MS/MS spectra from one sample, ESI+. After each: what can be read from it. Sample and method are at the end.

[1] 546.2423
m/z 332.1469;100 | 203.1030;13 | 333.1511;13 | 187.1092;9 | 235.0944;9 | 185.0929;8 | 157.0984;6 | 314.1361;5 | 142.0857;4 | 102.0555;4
Likely formula C22H35N5O11 ([M+H]+, ion C22H36N5O11+). Likely class: Polypeptides. (p = 1.00). tR 39 s.
Assigned peaks: 102.0555 = C4H8NO2+ | 142.0857 = C7H12NO2+ | 185.0929 = C8H13N2O3+ | 203.1030 = C8H15N2O4+

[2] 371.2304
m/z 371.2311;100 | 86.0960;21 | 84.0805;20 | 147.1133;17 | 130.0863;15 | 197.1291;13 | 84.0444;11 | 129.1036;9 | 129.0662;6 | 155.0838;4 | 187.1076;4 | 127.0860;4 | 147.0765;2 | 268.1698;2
Composition C17H31N4O5+; not identified further. Likely class: Polypeptides. (p = 1.00). tR 40 s.
Assigned peaks: 84.0444 = C4H6NO+ | 84.0805 = C5H10N+ | 86.0960 = C5H12N+ | 127.0860 = C6H11N2O+ | 129.0662 = C5H9N2O2+ | 130.0863 = C6H12NO2+ | 147.0765 = C5H11N2O3+ | 147.1133 = C6H15N2O2+ | 187.1076 = C8H15N2O3+ (loss of C9H16N2O2) | 197.1291 = C10H17N2O2+ (loss of C7H14N2O3) | 371.2311 = C17H31N4O5+ (precursor)
Possible structures (probability): Pyroglutamylisoleucyllysine, CCC(C)C(NC(=O)C1CCC(=O)N1)C(=O)NC(CCCCN)C(=O)O as [M+H]+ (21%) | PyroGlu-Leu-Lys, CC(C)CC(NC(=O)C1CCC(=O)N1)C(=O)NC(CCCCN)C(=O)O as [M+H]+ (7%) | glutamylisoleucyllysine, CCC(C)C(NC(=O)C(N)CCC(=O)O)C(=O)NC(CCCCN)C(=O)O as [M+H-H2O]+ (4%) | glutamylleucyllysine, CC(C)CC(NC(=O)C(N)CCC(=O)O)C(=O)NC(CCCCN)C(=O)O as [M+H-H2O]+ (4%) | none of these (64%)

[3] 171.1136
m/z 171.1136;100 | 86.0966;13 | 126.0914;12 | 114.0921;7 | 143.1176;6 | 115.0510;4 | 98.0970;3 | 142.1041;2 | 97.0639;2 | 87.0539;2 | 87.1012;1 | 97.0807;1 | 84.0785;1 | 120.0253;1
Likely formula C8H14N2O2 ([M+H]+, ion C8H15N2O2+). Likely class: Carboxylic acids and derivatives. (p = 0.96). tR 68 s.
Assigned peaks: 86.0966 = C5H12N+ (loss of C3H3NO2) | 97.0639 = C6H9O+ (loss of C2H6N2O) | 98.0970 = C6H12N+ (loss of C2H3NO2) | 114.0921 = C6H12NO+ (loss of C2H3NO) | 115.0510 = C4H7N2O2+ (loss of C4H8) | 126.0914 = C7H12NO+ (loss of CH3NO) | 143.1176 = C7H15N2O+ (loss of CO) | 171.1136 = C8H15N2O2+ (precursor)
Possible structures for C8H14N2O2 [M+H]+ (probability): 3-(2-methylpropyl)piperazine-2,5-dione, CC(C)CC1NC(=O)CNC1=O (35%) | CCC(C)C1NC(=O)CNC1=O (15%) | none of these (50%)

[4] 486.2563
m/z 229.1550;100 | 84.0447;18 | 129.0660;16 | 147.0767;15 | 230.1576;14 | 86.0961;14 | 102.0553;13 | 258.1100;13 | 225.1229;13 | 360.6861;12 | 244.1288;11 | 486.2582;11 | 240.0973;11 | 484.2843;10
Likely formula C21H35N5O8 ([M+H]+, ion C21H36N5O8+). (p = 0.91). tR 75 s.
Assigned peaks: 84.0447 = C4H6NO+ | 86.0961 = C5H12N+ | 102.0553 = C4H8NO2+ | 129.0660 = C5H9N2O2+ | 147.0767 = C5H11N2O3+ | 225.1229 = C11H17N2O3+ | 229.1550 = C11H21N2O3+ | 240.0973 = C10H14N3O4+ | 244.1288 = C10H18N3O4+ | 486.2582 = C21H36N5O8+ (precursor)
Possible structures for C21H35N5O8 [M+H]+ (probability): CCC(C)C(NC(=O)C1CCCN1C(=O)C(CCC(N)=O)NC(=O)C(N)CCC(=O)O)C(=O)O (in silico) (5%) | CC(C)CC(NC(=O)C1CCCN1C(=O)C(CCC(N)=O)NC(=O)C(N)CCC(=O)O)C(=O)O (in silico) (5%) | none of these (90%)

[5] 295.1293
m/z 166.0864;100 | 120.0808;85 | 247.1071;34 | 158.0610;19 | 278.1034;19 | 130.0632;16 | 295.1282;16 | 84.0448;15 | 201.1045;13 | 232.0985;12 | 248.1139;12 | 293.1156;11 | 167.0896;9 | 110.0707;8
Tentative: Glutamylphenylalanine (C14H18N2O5, [M+H]+), NC(CCC(=O)NC(Cc1ccccc1)C(=O)O)C(=O)O, or a close isomer. (Organic acids and derivatives / Carboxylic acids and derivatives). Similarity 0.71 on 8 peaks. tR 84 s.
Assigned peaks: 84.0448 = C4H6NO+ | 120.0808 = C8H10N+ (loss of C6H9NO5) | 166.0864 = C9H12NO2+ (loss of C5H7NO3) | 232.0985 = C13H14NO3+ (loss of CH5NO2) | 278.1034 = C14H16NO5+ (loss of NH3) | 295.1282 = C14H19N2O5+ (precursor)

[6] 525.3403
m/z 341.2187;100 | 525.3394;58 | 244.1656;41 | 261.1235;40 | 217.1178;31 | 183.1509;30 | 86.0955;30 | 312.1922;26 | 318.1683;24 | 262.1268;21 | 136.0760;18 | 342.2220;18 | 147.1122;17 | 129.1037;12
Likely formula C25H44N6O6 ([M+H]+, ion C25H45N6O6+). Likely class: Polypeptides. (p = 0.96). tR 104 s.
Assigned peaks: 86.0955 = C5H12N+ | 136.0760 = C8H10NO+ | 147.1122 = C6H15N2O2+ | 217.1178 = C9H17N2O4+ | 244.1656 = C11H22N3O3+ | 261.1235 = C14H17N2O3+ | 312.1922 = C15H26N3O4+ | 341.2187 = C16H29N4O4+ (loss of C9H16N2O2) | 525.3394 = C25H45N6O6+ (precursor)

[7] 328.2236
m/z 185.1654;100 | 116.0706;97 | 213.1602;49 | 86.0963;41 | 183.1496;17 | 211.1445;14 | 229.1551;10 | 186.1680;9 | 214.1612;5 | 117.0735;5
Composition C16H30N3O4+; not identified further. Likely class: Carboxylic acids and derivatives. (p = 1.00). tR 121 s.
Assigned peaks: 86.0963 = C5H12N+ | 116.0706 = C5H10NO2+ | 183.1496 = C10H19N2O+ (loss of C6H11NO3) | 185.1654 = C10H21N2O+ (loss of C6H9NO3) | 211.1445 = C11H19N2O2+ (loss of C5H11NO2) | 213.1602 = C11H21N2O2+ (loss of C5H9NO2) | 229.1551 = C11H21N2O3+ (loss of C5H9NO)

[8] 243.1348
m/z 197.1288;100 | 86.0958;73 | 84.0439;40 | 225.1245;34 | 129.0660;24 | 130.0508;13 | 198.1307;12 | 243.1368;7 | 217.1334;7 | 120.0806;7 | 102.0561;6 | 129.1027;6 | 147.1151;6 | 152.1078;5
Likely formula C11H18N2O4 ([M+H]+, ion C11H19N2O4+). Likely class: Carboxylic acids and derivatives. (p = 0.81). tR 121 s.
Assigned peaks: 84.0439 = C4H6NO+ (loss of C7H13NO3) | 86.0958 = C5H12N+ (loss of C6H7NO4) | 120.0806 = C8H10N+ (loss of C3H9NO4) | 129.0660 = C5H9N2O2+ (loss of C6H10O2) | 129.1027 = C6H13N2O+ (loss of C5H6O3) | 130.0508 = C5H8NO3+ (loss of C6H11NO) | 152.1078 = C9H14NO+ (loss of C2H5NO3) | 197.1288 = C10H17N2O2+ (loss of CH2O2) | 225.1245 = C11H17N2O3+ (loss of H2O) | 243.1368 = C11H19N2O4+ (precursor)
Possible structures for C11H18N2O4 [M+H]+ (probability): 3-(5-butan-2-yl-3,6-dioxopiperazin-2-yl)propanoic acid, CCC(C)C1NC(=O)C(CCC(=O)O)NC1=O (7%) | PyroglutamylIsoleucine, CCC(C)C(NC(=O)C1CCC(=O)N1)C(=O)O (6%) | Pyroglutamylleucine, CC(C)CC(NC(=O)C1CCC(=O)N1)C(=O)O (5%) | none of these (82%)

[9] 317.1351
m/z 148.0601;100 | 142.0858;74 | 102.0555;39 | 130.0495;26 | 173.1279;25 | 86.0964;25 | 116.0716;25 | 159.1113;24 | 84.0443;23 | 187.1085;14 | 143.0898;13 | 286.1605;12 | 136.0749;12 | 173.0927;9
Likely formula C13H20N2O7 ([M+H]+, ion C13H21N2O7+). Likely class: Carboxylic acids and derivatives. (p = 0.92). tR 121 s.
Assigned peaks: 84.0443 = C4H6NO+ | 86.0964 = C5H12N+ | 102.0555 = C4H8NO2+ | 116.0716 = C5H10NO2+ | 130.0495 = C5H8NO3+ (loss of C8H13NO4) | 136.0749 = C8H10NO+ (loss of C5H11NO6) | 142.0858 = C7H12NO2+ (loss of C6H9NO5) | 148.0601 = C5H10NO4+ (loss of C8H11NO3) | 173.0927 = C7H13N2O3+ (loss of C6H8O4) | 173.1279 = C8H17N2O2+ (loss of C5H4O5) | 187.1085 = C8H15N2O3+ (loss of C5H6O4)

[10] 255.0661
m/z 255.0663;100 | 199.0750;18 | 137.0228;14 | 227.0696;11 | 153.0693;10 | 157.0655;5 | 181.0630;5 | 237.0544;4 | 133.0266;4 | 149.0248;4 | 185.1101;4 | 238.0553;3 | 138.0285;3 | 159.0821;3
Composition C15H11O4+; not identified further. (p = 1.00). tR 172 s.
Assigned peaks: 137.0228 = C7H5O3+ (loss of C8H6O) | 153.0693 = C12H9+ (loss of C3H2O4) | 157.0655 = C11H9O+ (loss of C4H2O3) | 199.0750 = C13H11O2+ (loss of C2O2) | 227.0696 = C14H11O3+ (loss of CO) | 237.0544 = C15H9O3+ (loss of H2O) | 255.0663 = C15H11O4+ (precursor)
Possible structures for C15H10O4 [M+H]+ (probability): Hispidol, O=C1C(=Cc2ccc(O)cc2)Oc2cc(O)ccc21 (10%) | Daidzein, O=c1c(-c2ccc(O)cc2)coc2cc(O)ccc12 (9%) | none of these (81%)

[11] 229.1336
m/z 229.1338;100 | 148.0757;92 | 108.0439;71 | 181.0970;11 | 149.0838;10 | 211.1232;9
Likely formula C14H16N2O ([M+H]+, ion C14H17N2O+). (p = 0.96). tR 185 s.
Assigned peaks: 108.0439 = C6H6NO+ (loss of C8H11N) | 148.0757 = C9H10NO+ (loss of C5H7N) | 149.0838 = C9H11NO+• | 211.1232 = C14H15N2+ (loss of H2O) | 229.1338 = C14H17N2O+ (precursor)

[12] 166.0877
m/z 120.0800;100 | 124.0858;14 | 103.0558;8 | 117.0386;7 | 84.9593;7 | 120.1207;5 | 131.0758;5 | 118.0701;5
Likely formula C9H11NO2 ([M+H]+, ion C9H12NO2+). (p = 0.92). tR 199 s.
Assigned peaks: 120.0800 = C8H10N+ (loss of CH2O2)
Possible structures (probability): Cinnamic acid, O=C(O)C=Cc1ccccc1 as [M+NH4]+ (15%) | Phenylalanine, NC(Cc1ccccc1)C(=O)O as [M+H]+ (6%) | none of these (79%)

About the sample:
Source: Escherichia coli
MS platform: maXis 4G
Preparation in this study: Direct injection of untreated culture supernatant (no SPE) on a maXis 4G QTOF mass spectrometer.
Method: direct injection, maXis 4G
Setting: American Gut bloom isolates
Extract: untreated, no SPE
Material: culture supernatant
Project: AMG Bloom Attack untreated supernatant
Keywords: bloom, bacteria, cultures
